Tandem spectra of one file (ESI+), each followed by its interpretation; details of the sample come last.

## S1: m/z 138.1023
- TOP, over 50%: 138.103 [C7H12N3+ (precursor)]
- HIGH, 15 to 50%: 56.050 [C3H6N+ (loss of C4H6N2)], 97.076 [C5H9N2+ (loss of C2H3N)], 121.076 [C7H9N2+ (loss of NH3)]
- MID, 4 to 15%: 96.056 [C4H6N3+ (loss of C3H6)], 83.061 [C4H7N2+ (loss of C3H5N)], 69.045 [C3H5N2+ (loss of C4H7N)], 95.061 [C5H7N2+ (loss of C2H5N)], 80.050 [C5H6N+ (loss of C2H6N2)], 111.056, 70.066 [C4H8N+ (loss of C3H4N2)], 94.066 [C6H8N+ (loss of CH4N2)], 68.050 [C4H6N+ (loss of C3H6N2)], 97.040, 81.045 [C4H5N2+ (loss of C3H7N)], 54.035 [C3H4N+ (loss of C4H8N2)], 82.066 [C5H8N+ (loss of C2H4N2)], 120.056, 111.092 [C6H11N2+ (loss of HCN)], 110.072 [C5H8N3+ (loss of C2H4)]
- LOW, up to 4%: 96.081 [C6H10N+ (loss of CH2N2)], 81.058, 67.030 [C3H3N2+ (loss of C4H9N)], 93.045 [C5H5N2+ (loss of C2H7N)], 70.029, 98.048, 58.066 [C3H8N+ (loss of C4H4N2)], 66.034 [C4H4N+ (loss of C3H8N2)]
Assignment: The ion is C7H12N3+. tR 17.7 min.

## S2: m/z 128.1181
- TOP, over 50%: 111.092 [C6H11N2+ (loss of NH3)], 70.066 [C4H8N+ (loss of C2H6N2)]
- HIGH, 15 to 50%: 128.118 [C6H14N3+ (precursor)]
- MID, 4 to 15%: 85.077 [C4H9N2+ (loss of C2H5N)], 59.061 [C2H7N2+ (loss of C4H7N)], 58.066 [C3H8N+ (loss of C3H6N2)], 84.081 [C5H10N+ (loss of CH4N2)]
- LOW, up to 4%: 85.040
Assignment: Likely formula C6H13N3 ([M+H]+, ion C6H14N3+). tR 17.7 min.

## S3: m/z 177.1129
- TOP, over 50%: 177.113 [C9H13N4+ (precursor)]
- HIGH, 15 to 50%: 95.061 [C5H7N2+ (loss of C4H6N2)], 136.087 [C7H10N3+ (loss of C2H3N)], 54.034 [C3H4N+ (loss of C6H9N3)], 122.071 [C6H8N3+ (loss of C3H5N)], 68.050 [C4H6N+ (loss of C5H7N3)], 109.076 [C6H9N2+ (loss of C3H4N2)]
- MID, 4 to 15%: 150.103 [C8H12N3+ (loss of HCN)], 135.066 [C6H7N4+ (loss of C3H6)], 134.071 [C7H8N3+ (loss of C2H5N)], 137.095 [C7H11N3+•], 96.069, 108.056 [C5H6N3+ (loss of C4H7N)], 81.045 [C4H5N2+ (loss of C5H8N2)], 97.076 [C5H9N2+ (loss of C4H4N2)], 160.087 [C9H10N3+ (loss of NH3)], 124.087 [C6H10N3+ (loss of C3H3N)], 83.061 [C4H7N2+ (loss of C5H6N2)], 82.053, 56.050 [C3H6N+ (loss of C6H7N3)], 66.034 [C4H4N+ (loss of C5H9N3)], 119.061 [C7H7N2+ (loss of C2H6N2)], 93.045 [C5H5N2+ (loss of C4H8N2)], 67.030 [C3H3N2+ (loss of C6H10N2)], 120.056 [C6H6N3+ (loss of C3H7N)], 107.061 [C6H7N2+ (loss of C3H6N2)], 135.075
- LOW, up to 4%: 80.050 [C5H6N+ (loss of C4H7N3)]
Assignment: The ion is C9H13N4+. tR 17.7 min.

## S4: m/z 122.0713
- TOP, over 50%: 122.071 [C6H8N3+ (precursor)]
- HIGH, 15 to 50%: 81.045 [C4H5N2+ (loss of C2H3N)], 95.061 [C5H7N2+ (loss of HCN)]
- MID, 4 to 15%: 54.035 [C3H4N+ (loss of C3H4N2)], 82.053, 68.050 [C4H6N+ (loss of C2H2N2)]
- LOW, up to 4%: 105.045 [C6H5N2+ (loss of NH3)], 80.050 [C5H6N+ (loss of CH2N2)], 107.048, 70.066, 96.045
Assignment: The ion is C6H8N3+. Possibly an in-source product of S3. tR 17.7 min.

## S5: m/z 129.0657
- TOP, over 50%: 59.061 [C2H7N2+ (loss of C3H2O2)], 60.045 [C2H6NO+ (loss of C3H3NO)], 112.095
- HIGH, 15 to 50%: 83.061 [C4H7N2+ (loss of CH2O2)], 71.069, 70.066 [C4H8N+ (loss of CHNO2)], 67.030 [C3H3N2+ (loss of C2H6O2)], 129.066 [C5H9N2O2+ (precursor)]
- MID, 4 to 15%: 87.056 [C3H7N2O+ (loss of C2H2O)], 86.097, 88.076, 86.061 [C4H8NO+ (loss of HNCO)], 111.092, 87.092, 69.045 [C3H5N2+ (loss of C2H4O2)], 56.050 [C3H6N+ (loss of C2H3NO2)], 71.063, 88.040 [C3H6NO2+ (loss of C2H3N)], 71.061 [C3H7N2+ (loss of C2H2O2)], 68.050 [C4H6N+ (loss of CH3NO2)]
- LOW, up to 4%: 97.951
Assignment: The ion is C5H9N2O2+. tR 17.7 min.

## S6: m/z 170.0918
- TOP, over 50%: 124.087 [C6H10N3+ (loss of CH2O2)], 83.061 [C4H7N2+ (loss of C3H5NO2)], 59.061 [C2H7N2+ (loss of C5H5NO2)], 98.072 [C4H8N3+ (loss of C3H4O2)]
- HIGH, 15 to 50%: 56.050 [C3H6N+ (loss of C4H6N2O2)], 97.076 [C5H9N2+ (loss of C2H3NO2)], 125.071 [C6H9N2O+ (loss of CH3NO)], 72.081 [C4H10N+ (loss of C3H2N2O2)], 84.045 [C4H6NO+ (loss of C3H6N2O)], 170.092 [C7H12N3O2+ (precursor)]
- MID, 4 to 15%: 70.066 [C4H8N+ (loss of C3H4N2O2)], 58.066 [C3H8N+ (loss of C4H4N2O2)], 99.092 [C5H11N2+ (loss of C2HNO2)], 128.082 [C5H10N3O+ (loss of C2H2O)], 142.097 [C6H12N3O+ (loss of CO)], 100.087 [C4H10N3+ (loss of C3H2O2)], 81.045 [C4H5N2+ (loss of C3H7NO2)], 69.045 [C3H5N2+ (loss of C4H7NO2)], 101.071 [C4H9N2O+ (loss of C3H3NO)], 111.092 [C6H11N2+ (loss of CHNO2)], 60.045 [C2H6NO+ (loss of C5H6N2O)], 82.066 [C5H8N+ (loss of C2H4N2O2)], 93.058, 99.056 [C4H7N2O+ (loss of C3H5NO)], 68.050 [C4H6N+ (loss of C3H6N2O2)], 100.076, 112.095, 98.048
Assignment: The ion is C7H12N3O2+. tR 17.7 min.

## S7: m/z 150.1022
- TOP, over 50%: 150.103 [C8H12N3+ (precursor)], 109.076 [C6H9N2+ (loss of C2H3N)]
- HIGH, 15 to 50%: 110.084, 68.050 [C4H6N+ (loss of C4H6N2)], 67.030 [C3H3N2+ (loss of C5H9N)], 123.092 [C7H11N2+ (loss of HCN)], 82.066 [C5H8N+ (loss of C3H4N2)], 107.061 [C6H7N2+ (loss of C2H5N)]
- MID, 4 to 15%: 95.061 [C5H7N2+ (loss of C3H5N)], 108.056 [C5H6N3+ (loss of C3H6)], 81.045 [C4H5N2+ (loss of C4H7N)], 68.033, 122.071 [C6H8N3+ (loss of C2H4)], 133.076 [C8H9N2+ (loss of NH3)], 80.050 [C5H6N+ (loss of C3H6N2)], 109.072, 141.053, 108.068 [C6H8N2+•], 68.037, 109.040, 66.034 [C4H4N+ (loss of C4H8N2)], 83.061 [C4H7N2+ (loss of C4H5N)], 123.075, 56.050 [C3H6N+ (loss of C5H6N2)], 110.071 [C5H8N3+ (loss of C3H4)], 96.069, 54.034 [C3H4N+ (loss of C5H8N2)], 97.076 [C5H9N2+ (loss of C3H3N)]
Assignment: The ion is C8H12N3+. tR 17.7 min.

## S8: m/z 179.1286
- TOP, over 50%: 137.082 [C6H9N4+ (loss of C3H6)], 95.061 [C5H7N2+ (loss of C4H8N2)]
- HIGH, 15 to 50%: 68.050 [C4H6N+ (loss of C5H9N3)], 69.045 [C3H5N2+ (loss of C6H10N2)]
- MID, 4 to 15%: 110.072 [C5H8N3+ (loss of C4H7N)], 179.129 [C9H15N4+ (precursor)], 120.056 [C6H6N3+ (loss of C3H9N)], 96.056 [C4H6N3+ (loss of C5H9N)], 96.045, 83.061 [C4H7N2+ (loss of C5H8N2)], 138.103 [C7H12N3+ (loss of C2H3N)], 81.045 [C4H5N2+ (loss of C5H10N2)], 122.071 [C6H8N3+ (loss of C3H7N)], 56.050 [C3H6N+ (loss of C6H9N3)], 97.076 [C5H9N2+ (loss of C4H6N2)], 97.040
- LOW, up to 4%: 138.066, 136.087, 93.045, 162.103, 161.082, 54.035
Assignment: The ion is C9H15N4+. tR 17.7 min.

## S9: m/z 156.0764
- TOP, over 50%: 110.072 [C5H8N3+ (loss of CH2O2)], 69.045 [C3H5N2+ (loss of C3H5NO2)]
- HIGH, 15 to 50%: 84.056 [C3H6N3+ (loss of C3H4O2)]
- MID, 4 to 15%: 56.050 [C3H6N+ (loss of C3H4N2O2)], 68.050 [C4H6N+ (loss of C2H4N2O2)], 98.097, 85.040 [C3H5N2O+ (loss of C3H5NO)], 97.076 [C5H9N2+ (loss of CHNO2)], 70.066 [C4H8N+ (loss of C2H2N2O2)], 114.066 [C4H8N3O+ (loss of C2H2O)], 71.061 [C3H7N2+ (loss of C3H3NO2)], 85.077 [C4H9N2+ (loss of C2HNO2)], 83.061 [C4H7N2+ (loss of C2H3NO2)], 58.066 [C3H8N+ (loss of C3H2N2O2)], 113.071 [C5H9N2O+ (loss of HNCO)], 72.081 [C4H10N+ (loss of C2N2O2)], 59.061 [C2H7N2+ (loss of C4H3NO2)], 81.045 [C4H5N2+ (loss of C2H5NO2)], 156.077 [C6H10N3O2+ (precursor)], 111.092
- LOW, up to 4%: 55.055, 112.087, 113.108, 73.040, 126.103, 60.045, 115.050, 139.123
Assignment: Likely formula C6H9N3O2 ([M+H]+, ion C6H10N3O2+). tR 17.7 min.
Possible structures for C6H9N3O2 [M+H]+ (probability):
  histidine, NC(Cc1c[nH]cn1)C(=O)O: 0.14
  3-(1-Pyrazolyl)-alanine, NC(Cn1cccn1)C(=O)O: 0.07
  2-(pyrazol-1-ylamino)propanoic acid, CC(Nn1cccn1)C(=O)O: 0.07
  not listed: 0.72

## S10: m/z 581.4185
- TOP, over 50%: 69.071 [C5H9+], 79.055 [C6H7+], 91.055 [C7H7+], 67.055 [C5H7+], 81.070 [C6H9+], 93.070 [C7H9+]
- HIGH, 15 to 50%: 149.096 [C10H13O+], 107.049 [C7H7O+], 105.070 [C8H9+], 95.050 [C6H7O+], 131.086 [C10H11+], 121.101 [C9H13+], 95.086 [C7H11+], 109.065 [C7H9O+], 107.086 [C8H11+], 151.112 [C10H15O+], 55.055 [C4H7+], 133.101 [C10H13+]
- MID, 4 to 15%: 117.070 [C9H9+], 119.086 [C9H11+], 335.258 [C21H35O3+], 97.065 [C6H9O+], 55.019 [C3H3O+], 145.101 [C11H13+], 135.081 [C9H11O+], 53.039 [C4H5+], 65.039 [C5H5+], 135.117 [C10H15+]
Assignment: Tentative composition C37H57O5+. tR 17.7 min.

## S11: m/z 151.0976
- TOP, over 50%: 111.079, 110.072 [C5H8N3+ (loss of C2H3N)], 151.098 [C7H11N4+ (precursor)]
- HIGH, 15 to 50%: 69.045 [C3H5N2+ (loss of C4H6N2)], 68.050 [C4H6N+ (loss of C3H5N3)], 124.087 [C6H10N3+ (loss of HCN)], 83.061 [C4H7N2+ (loss of C3H4N2)]
- MID, 4 to 15%: 109.076 [C6H9N2+ (loss of CH2N2)], 121.064 [C6H7N3+•], 134.071 [C7H8N3+ (loss of NH3)], 67.030 [C3H3N2+ (loss of C4H8N2)], 82.066 [C5H8N+ (loss of C2H3N3)], 96.056 [C4H6N3+ (loss of C3H5N)], 87.005, 122.071 [C6H8N3+ (loss of CH3N)], 113.964, 81.045 [C4H5N2+ (loss of C3H6N2)], 93.045 [C5H5N2+ (loss of C2H6N2)], 84.056 [C3H6N3+ (loss of C4H5N)], 108.056 [C5H6N3+ (loss of C2H5N)], 82.053, 56.050 [C3H6N+ (loss of C4H5N3)], 109.064, 77.999, 69.058, 95.061 [C5H7N2+ (loss of C2H4N2)], 97.076 [C5H9N2+ (loss of C2H2N2)]
- LOW, up to 4%: 66.035
Assignment: The ion is C7H11N4+. tR 17.7 min.

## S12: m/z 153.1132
- TOP, over 50%: 112.087 [C5H10N3+ (loss of C2H3N)], 153.114 [C7H13N4+ (precursor)], 110.072 [C5H8N3+ (loss of C2H5N)], 89.003
- HIGH, 15 to 50%: 70.066 [C4H8N+ (loss of C3H5N3)], 111.079, 95.061 [C5H7N2+ (loss of C2H6N2)], 136.087 [C7H10N3+ (loss of NH3)], 111.092 [C6H11N2+ (loss of CH2N2)], 117.960, 68.050 [C4H6N+ (loss of C3H7N3)], 85.077 [C4H9N2+ (loss of C3H4N2)], 112.018
- MID, 4 to 15%: 83.061 [C4H7N2+ (loss of C3H6N2)], 69.045 [C3H5N2+ (loss of C4H8N2)], 124.087 [C6H10N3+ (loss of CH3N)], 71.061 [C3H7N2+ (loss of C4H6N2)], 98.008, 97.076 [C5H9N2+ (loss of C2H4N2)], 56.050 [C3H6N+ (loss of C4H7N3)], 109.076 [C6H9N2+ (loss of CH4N2)], 118.968, 60.045, 135.970, 72.081 [C4H10N+ (loss of C3H3N3)], 58.066 [C3H8N+ (loss of C4H5N3)], 126.103 [C6H12N3+ (loss of HCN)], 79.997
Assignment: The ion is C7H13N4+. tR 17.7 min.

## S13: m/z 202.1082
- TOP, over 50%: 161.082 [C8H9N4+ (loss of C2H3N)]
- HIGH, 15 to 50%: 202.109 [C10H12N5+ (precursor)], 120.056 [C6H6N3+ (loss of C4H6N2)], 179.093, 93.045 [C5H5N2+ (loss of C5H7N3)], 134.071 [C7H8N3+ (loss of C3H4N2)]
- MID, 4 to 15%: 132.056 [C7H6N3+ (loss of C3H6N2)], 79.030 [C4H3N2+ (loss of C6H9N3)], 121.064, 162.090, 68.050 [C4H6N+ (loss of C6H6N4)], 175.098 [C9H11N4+ (loss of HCN)], 119.061 [C7H7N2+ (loss of C3H5N3)], 66.034 [C4H4N+ (loss of C6H8N4)], 81.045 [C4H5N2+ (loss of C6H7N3)], 95.061 [C5H7N2+ (loss of C5H5N3)], 67.030 [C3H3N2+ (loss of C7H9N3)], 107.061 [C6H7N2+ (loss of C4H5N3)], 122.071 [C6H8N3+ (loss of C4H4N2)], 96.045
- LOW, up to 4%: 54.034, 80.050
Assignment: The ion is C10H12N5+. tR 17.7 min.

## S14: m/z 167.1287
- TOP, over 50%: 125.082 [C5H9N4+ (loss of C3H6)]
- HIGH, 15 to 50%: 167.129 [C8H15N4+ (precursor)], 109.076 [C6H9N2+ (loss of C2H6N2)], 150.103 [C8H12N3+ (loss of NH3)], 124.087 [C6H10N3+ (loss of C2H5N)], 125.090, 83.061 [C4H7N2+ (loss of C4H8N2)], 56.050 [C3H6N+ (loss of C5H9N3)]
- MID, 4 to 15%: 68.050 [C4H6N+ (loss of C4H9N3)], 59.061 [C2H7N2+ (loss of C6H8N2)], 82.066 [C5H8N+ (loss of C3H7N3)], 110.084, 126.103 [C6H12N3+ (loss of C2H3N)], 112.087 [C5H10N3+ (loss of C3H5N)], 85.077 [C4H9N2+ (loss of C4H6N2)], 98.072 [C4H8N3+ (loss of C4H7N)], 70.066 [C4H8N+ (loss of C4H7N3)], 111.092 [C6H11N2+ (loss of C2H4N2)], 97.076 [C5H9N2+ (loss of C3H6N2)], 84.056 [C3H6N3+ (loss of C5H9N)], 108.068, 110.072 [C5H8N3+ (loss of C3H7N)], 84.081 [C5H10N+ (loss of C3H5N3)], 136.063, 138.103 [C7H12N3+ (loss of CH3N)], 81.045 [C4H5N2+ (loss of C4H10N2)], 122.071 [C6H8N3+ (loss of C2H7N)], 123.092 [C7H11N2+ (loss of CH4N2)]
Assignment: The ion is C8H15N4+. tR 17.8 min.

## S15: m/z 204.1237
- TOP, over 50%: 204.124 [C10H14N5+ (precursor)], 163.098 [C8H11N4+ (loss of C2H3N)]
- HIGH, 15 to 50%: 122.071 [C6H8N3+ (loss of C4H6N2)], 81.045 [C4H5N2+ (loss of C6H9N3)], 95.061 [C5H7N2+ (loss of C5H7N3)], 136.087 [C7H10N3+ (loss of C3H4N2)], 68.050 [C4H6N+ (loss of C6H8N4)], 110.072 [C5H8N3+ (loss of C5H6N2)], 187.098 [C10H11N4+ (loss of NH3)], 83.061 [C4H7N2+ (loss of C6H7N3)], 124.087 [C6H10N3+ (loss of C4H4N2)], 97.076 [C5H9N2+ (loss of C5H5N3)], 162.102 [C9H12N3+ (loss of CH2N2)], 120.056 [C6H6N3+ (loss of C4H8N2)], 56.050 [C3H6N+ (loss of C7H8N4)], 177.113
- MID, 4 to 15%: 108.056 [C5H6N3+ (loss of C5H8N2)], 161.082 [C8H9N4+ (loss of C2H5N)], 164.106 [C8H12N4+•], 149.082 [C7H9N4+ (loss of C3H5N)], 67.030 [C3H3N2+ (loss of C7H11N3)], 121.076 [C7H9N2+ (loss of C3H5N3)], 123.079 [C6H9N3+•], 146.071 [C8H8N3+ (loss of C2H6N2)], 109.076 [C6H9N2+ (loss of C4H5N3)], 54.034 [C3H4N+ (loss of C7H10N4)], 80.050 [C5H6N+ (loss of C5H8N4)], 107.061 [C6H7N2+ (loss of C4H7N3)]
Assignment: The ion is C10H14N5+. tR 17.8 min.

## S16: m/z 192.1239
- TOP, over 50%: 192.124 [C9H14N5+ (precursor)], 110.072 [C5H8N3+ (loss of C4H6N2)]
- HIGH, 15 to 50%: 151.098 [C7H11N4+ (loss of C2H3N)], 111.079, 149.082 [C7H9N4+ (loss of C2H5N)], 108.056 [C5H6N3+ (loss of C4H8N2)], 109.076 [C6H9N2+ (loss of C3H5N3)], 175.098 [C9H11N4+ (loss of NH3)], 150.103 [C8H12N3+ (loss of CH2N2)], 134.071 [C7H8N3+ (loss of C2H6N2)], 112.087 [C5H10N3+ (loss of C4H4N2)], 122.071 [C6H8N3+ (loss of C3H6N2)], 68.050 [C4H6N+ (loss of C5H8N4)], 124.087 [C6H10N3+ (loss of C3H4N2)], 81.045 [C4H5N2+ (loss of C5H9N3)], 83.061 [C4H7N2+ (loss of C5H7N3)], 95.061 [C5H7N2+ (loss of C4H7N3)]
- MID, 4 to 15%: 56.050 [C3H6N+ (loss of C6H8N4)], 133.076 [C8H9N2+ (loss of CH5N3)], 107.061 [C6H7N2+ (loss of C3H7N3)], 69.045 [C3H5N2+ (loss of C6H9N3)], 82.066 [C5H8N+ (loss of C4H6N4)], 98.072 [C4H8N3+ (loss of C5H6N2)], 165.113 [C8H13N4+ (loss of HCN)], 67.030 [C3H3N2+ (loss of C6H11N3)], 152.106 [C7H12N4+•], 96.056 [C4H6N3+ (loss of C5H8N2)], 97.076 [C5H9N2+ (loss of C4H5N3)]
Assignment: The ion is C9H14N5+. tR 17.8 min.

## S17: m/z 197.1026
- TOP, over 50%: 113.083 [C4H9N4+ (loss of C4H4O2)]
- HIGH, 15 to 50%: 155.093 [C6H11N4O+ (loss of C2H2O)], 71.061 [C3H7N2+ (loss of C5H6N2O2)], 137.082 [C6H9N4+ (loss of C2H4O2)], 179.093 [C8H11N4O+ (loss of H2O)], 197.103 [C8H13N4O2+ (precursor)], 96.056 [C4H6N3+ (loss of C4H7NO2)]
- MID, 4 to 15%: 110.072 [C5H8N3+ (loss of C3H5NO2)], 95.061 [C5H7N2+ (loss of C3H6N2O2)], 179.106, 151.098 [C7H11N4+ (loss of CH2O2)], 69.045 [C3H5N2+ (loss of C5H8N2O2)], 68.050 [C4H6N+ (loss of C4H7N3O2)], 107.086, 133.101, 138.066 [C6H8N3O+ (loss of C2H5NO)], 83.061 [C4H7N2+ (loss of C4H6N2O2)], 56.050 [C3H6N+ (loss of C5H7N3O2)], 105.070
- LOW, up to 4%: 85.077, 91.055, 70.066, 135.117, 98.072
Assignment: Likely formula C8H12N4O2 ([M+H]+, ion C8H13N4O2+). tR 17.8 min.

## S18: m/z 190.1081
- TOP, over 50%: 190.109 [C9H12N5+ (precursor)], 149.082 [C7H9N4+ (loss of C2H3N)], 67.030 [C3H3N2+ (loss of C6H9N3)], 80.050 [C5H6N+ (loss of C4H6N4)]
- HIGH, 15 to 50%: 110.072 [C5H8N3+ (loss of C4H4N2)], 108.056 [C5H6N3+ (loss of C4H6N2)], 122.071 [C6H8N3+ (loss of C3H4N2)], 150.090 [C7H10N4+•], 81.045 [C4H5N2+ (loss of C5H7N3)], 148.087 [C8H10N3+ (loss of CH2N2)], 124.087 [C6H10N3+ (loss of C3H2N2)], 163.098 [C8H11N4+ (loss of HCN)], 173.082 [C9H9N4+ (loss of NH3)], 107.061 [C6H7N2+ (loss of C3H5N3)]
- MID, 4 to 15%: 95.061 [C5H7N2+ (loss of C4H5N3)], 147.066 [C7H7N4+ (loss of C2H5N)], 83.061 [C4H7N2+ (loss of C5H5N3)], 169.035, 54.035 [C3H4N+ (loss of C6H8N4)], 120.056 [C6H6N3+ (loss of C3H6N2)], 111.079, 132.056 [C7H6N3+ (loss of C2H6N2)], 68.050 [C4H6N+ (loss of C5H6N4)], 93.045 [C5H5N2+ (loss of C4H7N3)], 167.055, 135.067 [C6H7N4+ (loss of C3H5N)], 134.071 [C7H8N3+ (loss of C2H4N2)], 148.074
Assignment: The ion is C9H12N5+. tR 17.8 min.

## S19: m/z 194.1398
- TOP, over 50%: 110.072 [C5H8N3+ (loss of C4H8N2)], 83.061 [C4H7N2+ (loss of C5H9N3)], 194.140 [C9H16N5+ (precursor)], 136.087 [C7H10N3+ (loss of C2H6N2)], 151.098 [C7H11N4+ (loss of C2H5N)], 56.050 [C3H6N+ (loss of C6H10N4)], 112.087 [C5H10N3+ (loss of C4H6N2)]
- HIGH, 15 to 50%: 111.079, 153.113 [C7H13N4+ (loss of C2H3N)], 95.061 [C5H7N2+ (loss of C4H9N3)], 84.045, 177.113, 111.092 [C6H11N2+ (loss of C3H5N3)], 109.076 [C6H9N2+ (loss of C3H7N3)], 68.050 [C4H6N+ (loss of C5H10N4)], 70.066 [C4H8N+ (loss of C5H8N4)], 69.045 [C3H5N2+ (loss of C6H11N3)], 134.071 [C7H8N3+ (loss of C2H8N2)], 124.087 [C6H10N3+ (loss of C3H6N2)], 84.056 [C3H6N3+ (loss of C6H10N2)], 152.105 [C7H12N4+•], 96.069, 97.076 [C5H9N2+ (loss of C4H7N3)], 81.045 [C4H5N2+ (loss of C5H11N3)]
- MID, 4 to 15%: 176.105 [C9H12N4+•], 135.079 [C7H9N3+•], 59.061 [C2H7N2+ (loss of C7H9N3)], 122.071 [C6H8N3+ (loss of C3H8N2)]
Assignment: The ion is C9H16N5+. tR 17.8 min.

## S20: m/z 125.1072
- TOP, over 50%: 83.061 [C4H7N2+ (loss of C3H6)], 125.107 [C7H13N2+ (precursor)]
- HIGH, 15 to 50%: 82.066 [C5H8N+ (loss of C2H5N)], 108.081 [C7H10N+ (loss of NH3)], 84.081 [C5H10N+ (loss of C2H3N)], 56.050 [C3H6N+ (loss of C4H7N)]
- MID, 4 to 15%: 97.076 [C5H9N2+ (loss of C2H4)], 70.066 [C4H8N+ (loss of C3H5N)], 80.050 [C5H6N+ (loss of C2H7N)], 81.045 [C4H5N2+ (loss of C3H8)], 82.049, 84.056, 84.064, 54.035 [C3H4N+ (loss of C4H9N)], 84.045, 68.050 [C4H6N+ (loss of C3H7N)], 110.084, 93.058, 108.064, 55.038, 95.061 [C5H7N2+ (loss of C2H6)]
- LOW, up to 4%: 98.080, 81.053, 57.053
Assignment: The ion is C7H13N2+. tR 17.8 min.

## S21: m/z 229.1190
- TOP, over 50%: 106.040 [C5H4N3+ (loss of C6H9N3)], 147.066 [C7H7N4+ (loss of C4H6N2)]
- HIGH, 15 to 50%: 188.093 [C9H10N5+ (loss of C2H3N)], 229.119 [C11H13N6+ (precursor)], 54.034 [C3H4N+ (loss of C8H9N5)]
- MID, 4 to 15%: 120.056 [C6H6N3+ (loss of C5H7N3)], 161.082 [C8H9N4+ (loss of C3H4N2)], 187.098 [C10H11N4+ (loss of CH2N2)], 122.071 [C6H8N3+ (loss of C5H5N3)], 81.045 [C4H5N2+ (loss of C7H8N4)], 146.071 [C8H8N3+ (loss of C3H5N3)], 110.071 [C5H8N3+ (loss of C6H5N3)], 67.030 [C3H3N2+ (loss of C8H10N4)], 134.071 [C7H8N3+ (loss of C4H5N3)], 93.045 [C5H5N2+ (loss of C6H8N4)], 188.106, 149.082 [C7H9N4+ (loss of C4H4N2)], 202.109 [C10H12N5+ (loss of HCN)], 189.101, 95.061 [C5H7N2+ (loss of C6H6N4)], 206.104, 163.098 [C8H11N4+ (loss of C3H2N2)], 119.060 [C7H7N2+ (loss of C4H6N4)], 108.056 [C5H6N3+ (loss of C6H7N3)], 79.030 [C4H3N2+ (loss of C7H10N4)], 105.045 [C6H5N2+ (loss of C5H8N4)], 121.064, 148.074
Assignment: The ion is C11H13N6+. This ion alone may not settle the call. tR 17.8 min.

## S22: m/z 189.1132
- TOP, over 50%: 189.113 [C10H13N4+ (precursor)], 148.087 [C8H10N3+ (loss of C2H3N)]
- HIGH, 15 to 50%: 107.061 [C6H7N2+ (loss of C4H6N2)], 66.034 [C4H4N+ (loss of C6H9N3)], 80.050 [C5H6N+ (loss of C5H7N3)]
- MID, 4 to 15%: 67.030 [C3H3N2+ (loss of C7H10N2)], 121.076 [C7H9N2+ (loss of C3H4N2)], 109.076 [C6H9N2+ (loss of C4H4N2)], 162.102 [C9H12N3+ (loss of HCN)], 120.056 [C6H6N3+ (loss of C4H7N)], 149.095 [C8H11N3+•], 147.066 [C7H7N4+ (loss of C3H6)], 95.061 [C5H7N2+ (loss of C5H6N2)], 68.050 [C4H6N+ (loss of C6H7N3)], 134.071 [C7H8N3+ (loss of C3H5N)], 81.045 [C4H5N2+ (loss of C6H8N2)], 108.068 [C6H8N2+•], 56.050 [C3H6N+ (loss of C7H7N3)], 172.087 [C10H10N3+ (loss of NH3)], 122.071 [C6H8N3+ (loss of C4H5N)], 107.048, 54.034 [C3H4N+ (loss of C7H9N3)], 93.045 [C5H5N2+ (loss of C5H8N2)], 148.061, 106.040 [C5H4N3+ (loss of C5H9N)], 146.071 [C8H8N3+ (loss of C2H5N)]
- LOW, up to 4%: 83.061 [C4H7N2+ (loss of C6H6N2)], 119.061 [C7H7N2+ (loss of C3H6N2)]
Assignment: The ion is C10H13N4+. tR 17.8 min.

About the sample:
Sample origin: Arabidopsis thaliana
MS platform: Q Exactive
Study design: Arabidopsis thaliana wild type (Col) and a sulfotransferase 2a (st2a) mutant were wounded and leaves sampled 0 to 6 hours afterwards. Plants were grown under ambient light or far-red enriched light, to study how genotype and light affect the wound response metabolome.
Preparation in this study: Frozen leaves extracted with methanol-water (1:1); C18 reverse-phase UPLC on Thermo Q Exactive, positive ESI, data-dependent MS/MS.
Run details: treatment: wounding; extract: methanol-water (1:1); method: C18 reverse phase, positive ESI, Q Exactive; time: 0 h after wounding; setting: ambient light; genotype: sulfotransferase 2a mutant; material: leaves
Data set: Athaliana WT mutant 0-6h positive mode
